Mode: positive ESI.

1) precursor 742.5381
mass_to_charge:528.7775 relInt:0.30
mass_to_charge:546.7883 relInt:0.35
mass_to_charge:601.5184 relInt:1.00 label:C39H69O4+
mass_to_charge:712.9174 relInt:0.06
Assignment: Lipid: PE 36:3 (C41H76NO8P, [M+H]+). It comes off at 13.8 min.

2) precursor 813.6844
mass_to_charge:57.0704 relInt:0.05 label:C4H9+
mass_to_charge:71.0860 relInt:0.08 label:C5H11+
mass_to_charge:81.0704 relInt:0.06 label:C6H9+
mass_to_charge:119.0853 relInt:0.06 label:C9H11+
mass_to_charge:158.8849 relInt:0.05
mass_to_charge:174.1093 relInt:0.06
mass_to_charge:184.0733 relInt:0.56 label:C5H15NO4P+
mass_to_charge:186.9502 relInt:0.05
mass_to_charge:341.3051 relInt:0.66 label:C21H41O3+
mass_to_charge:342.3076 relInt:0.40
mass_to_charge:392.7647 relInt:0.05
mass_to_charge:607.4342 relInt:0.06
mass_to_charge:626.0901 relInt:0.05
mass_to_charge:627.5338 relInt:0.07
mass_to_charge:628.5378 relInt:1.00
mass_to_charge:645.2057 relInt:0.05
mass_to_charge:712.7066 relInt:0.06
mass_to_charge:712.7676 relInt:0.11
Assignment: [M+H]+ of SM 42:2;O2, C47H93N2O6P (rule-based lipid annotation). It comes off at 13.9 min.

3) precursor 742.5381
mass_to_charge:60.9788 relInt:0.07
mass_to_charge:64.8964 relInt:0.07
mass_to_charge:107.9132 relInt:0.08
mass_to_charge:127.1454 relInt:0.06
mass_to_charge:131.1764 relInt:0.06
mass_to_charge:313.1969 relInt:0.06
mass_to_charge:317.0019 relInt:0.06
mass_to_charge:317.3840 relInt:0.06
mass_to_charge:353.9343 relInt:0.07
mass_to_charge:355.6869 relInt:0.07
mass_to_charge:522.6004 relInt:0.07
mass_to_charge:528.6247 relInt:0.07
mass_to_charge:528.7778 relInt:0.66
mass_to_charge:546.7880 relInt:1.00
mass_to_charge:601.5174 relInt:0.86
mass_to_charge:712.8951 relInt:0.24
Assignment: Level 3: PE 36:3 | C41H76NO8P | [M+H]+. Sum composition; the individual chains are not resolved. It comes off at 13.9 min.

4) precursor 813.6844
mass_to_charge:67.0547 relInt:0.08 label:C5H7+
mass_to_charge:81.0702 relInt:0.12 label:C6H9+
mass_to_charge:119.0856 relInt:0.13 label:C9H11+
mass_to_charge:139.0127 relInt:0.06
mass_to_charge:184.0732 relInt:0.61 label:C5H15NO4P+
mass_to_charge:203.1793 relInt:0.12 label:C15H23+
mass_to_charge:258.9602 relInt:0.08
mass_to_charge:327.4079 relInt:0.07
mass_to_charge:341.3048 relInt:0.85 label:C21H41O3+
mass_to_charge:342.3084 relInt:0.67
mass_to_charge:375.2731 relInt:0.07
mass_to_charge:426.6984 relInt:0.07
mass_to_charge:628.5374 relInt:1.00
mass_to_charge:689.4307 relInt:0.07
mass_to_charge:712.8751 relInt:0.29
mass_to_charge:759.7754 relInt:0.07
Assignment: Level 3: SM 42:2;O2 | C47H93N2O6P | [M+H]+. Only the total of carbons and double bonds is known. It comes off at 13.9 min.

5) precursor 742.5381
mass_to_charge:60.0799 relInt:0.06
mass_to_charge:75.8862 relInt:0.05
mass_to_charge:77.0966 relInt:0.05
mass_to_charge:83.9310 relInt:0.05
mass_to_charge:201.0025 relInt:0.05
mass_to_charge:230.8504 relInt:0.06
mass_to_charge:253.2742 relInt:0.07
mass_to_charge:258.3093 relInt:0.06
mass_to_charge:353.1712 relInt:0.06
mass_to_charge:385.9870 relInt:0.06
mass_to_charge:416.7157 relInt:0.06
mass_to_charge:510.7672 relInt:0.05
mass_to_charge:528.7775 relInt:0.70
mass_to_charge:546.7888 relInt:1.00
mass_to_charge:601.5190 relInt:0.52 label:C39H69O4+
mass_to_charge:712.9153 relInt:0.20
Assignment: Lipid: PE 36:3 (C41H76NO8P, [M+H]+). Only the total of carbons and double bonds is known. It comes off at 13.9 min.

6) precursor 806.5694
mass_to_charge:83.0771 relInt:0.06
mass_to_charge:102.8791 relInt:0.05
mass_to_charge:108.0356 relInt:0.05
mass_to_charge:131.8666 relInt:0.05
mass_to_charge:139.9014 relInt:0.05
mass_to_charge:148.0570 relInt:0.05
mass_to_charge:162.9965 relInt:0.05
mass_to_charge:184.0734 relInt:0.54 label:C5H15NO4P+
mass_to_charge:237.8989 relInt:0.05
mass_to_charge:507.4025 relInt:0.06
mass_to_charge:545.2307 relInt:0.06
mass_to_charge:623.4985 relInt:0.11
mass_to_charge:712.5445 relInt:0.11 label:C44H75NO4P+ (loss of C2H6O4)
mass_to_charge:719.4594 relInt:1.00
mass_to_charge:747.4893 relInt:0.06
mass_to_charge:806.5651 relInt:0.12 label:C46H81NO8P+ (precursor)
Assignment: Fragments are those of a phosphatidylcholine. Mass fits PC 38:6, C46H80NO8P, as [M+H]+. It comes off at 14.0 min.

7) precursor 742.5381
mass_to_charge:87.0266 relInt:0.05
mass_to_charge:368.3039 relInt:0.06
mass_to_charge:402.3624 relInt:0.05
mass_to_charge:510.7678 relInt:0.09
mass_to_charge:528.7773 relInt:0.68
mass_to_charge:546.7887 relInt:1.00
mass_to_charge:601.5193 relInt:0.56 label:C39H69O4+
mass_to_charge:626.7551 relInt:0.07
mass_to_charge:627.5355 relInt:0.07
mass_to_charge:680.1454 relInt:0.06
mass_to_charge:712.8943 relInt:0.22
Assignment: Level 3: PE 36:3 | C41H76NO8P | [M+H]+. Only the total of carbons and double bonds is known. It comes off at 14.0 min.

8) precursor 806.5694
mass_to_charge:59.9491 relInt:0.05
mass_to_charge:65.0361 relInt:0.05
mass_to_charge:75.0740 relInt:0.05
mass_to_charge:77.0521 relInt:0.05
mass_to_charge:113.9284 relInt:0.05
mass_to_charge:137.0230 relInt:0.05 label:C7H5O3+
mass_to_charge:184.0732 relInt:0.83 label:C5H15NO4P+
mass_to_charge:205.0312 relInt:0.05
mass_to_charge:218.9329 relInt:0.05
mass_to_charge:347.9313 relInt:0.06
mass_to_charge:429.5086 relInt:0.06
mass_to_charge:489.8293 relInt:0.06
mass_to_charge:534.4205 relInt:0.06
mass_to_charge:623.5002 relInt:0.11 label:C34H72O7P+
mass_to_charge:713.0119 relInt:0.18
mass_to_charge:719.4585 relInt:1.00
mass_to_charge:747.4896 relInt:0.08
mass_to_charge:806.5628 relInt:0.12 label:C46H81NO8P+ (precursor)
Assignment: [M+H]+ of PC 38:6, C46H80NO8P (rule-based lipid annotation). It comes off at 14.0 min.

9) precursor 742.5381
mass_to_charge:165.1639 relInt:0.05 label:C12H21+
mass_to_charge:199.8803 relInt:0.06
mass_to_charge:207.0325 relInt:0.05
mass_to_charge:211.9081 relInt:0.27
mass_to_charge:211.9220 relInt:1.00
mass_to_charge:211.9317 relInt:0.19
mass_to_charge:211.9415 relInt:0.13
mass_to_charge:211.9500 relInt:0.17
mass_to_charge:211.9583 relInt:0.17
mass_to_charge:211.9669 relInt:0.09
mass_to_charge:341.3057 relInt:0.06 label:C21H41O3+
mass_to_charge:502.9614 relInt:0.04
mass_to_charge:528.7785 relInt:0.34
mass_to_charge:546.7874 relInt:0.41
mass_to_charge:601.5187 relInt:0.55 label:C39H69O4+
mass_to_charge:627.5310 relInt:0.08
Assignment: [M+H]+ of PE 36:3, C41H76NO8P (rule-based lipid annotation). It comes off at 14.2 min.

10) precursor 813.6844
mass_to_charge:184.0732 relInt:1.00 label:C5H15NO4P+
mass_to_charge:185.0766 relInt:0.24
mass_to_charge:186.0774 relInt:0.20
mass_to_charge:207.9978 relInt:0.09
mass_to_charge:341.3045 relInt:0.10 label:C21H41O3+
mass_to_charge:628.5366 relInt:0.14
mass_to_charge:712.8252 relInt:0.05
Assignment: Level 3: SM 42:2;O2 | C47H93N2O6P | [M+H]+. It comes off at 14.4 min.

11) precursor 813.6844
mass_to_charge:184.0733 relInt:1.00 label:C5H15NO4P+
mass_to_charge:185.0768 relInt:0.32
mass_to_charge:186.0776 relInt:0.20
Assignment: Fragments are those of a sphingomyelin. Mass fits SM 42:2;O2, C47H93N2O6P, as [M+H]+. It comes off at 14.4 min.

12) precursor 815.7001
mass_to_charge:59.9551 relInt:0.05
mass_to_charge:64.9538 relInt:0.04
mass_to_charge:120.9662 relInt:0.20
mass_to_charge:161.0299 relInt:0.05
mass_to_charge:164.0083 relInt:0.44
mass_to_charge:184.0733 relInt:0.64 label:C5H15NO4P+
mass_to_charge:185.0768 relInt:0.20
mass_to_charge:186.0782 relInt:0.27 label:C11H10N2O+•
mass_to_charge:187.0822 relInt:0.06
mass_to_charge:194.8087 relInt:0.05
mass_to_charge:242.2822 relInt:0.05
mass_to_charge:556.9993 relInt:0.06
mass_to_charge:652.5416 relInt:0.08
mass_to_charge:674.5194 relInt:1.00
mass_to_charge:712.2338 relInt:0.19
Assignment: Fragments are those of a sphingomyelin. Mass fits SM 42:1;O2, C47H95N2O6P, as [M+H]+. It comes off at 14.5 min.

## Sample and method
Sample origin: Saccharomyces cerevisiae
MS platform: Q Exactive
Material: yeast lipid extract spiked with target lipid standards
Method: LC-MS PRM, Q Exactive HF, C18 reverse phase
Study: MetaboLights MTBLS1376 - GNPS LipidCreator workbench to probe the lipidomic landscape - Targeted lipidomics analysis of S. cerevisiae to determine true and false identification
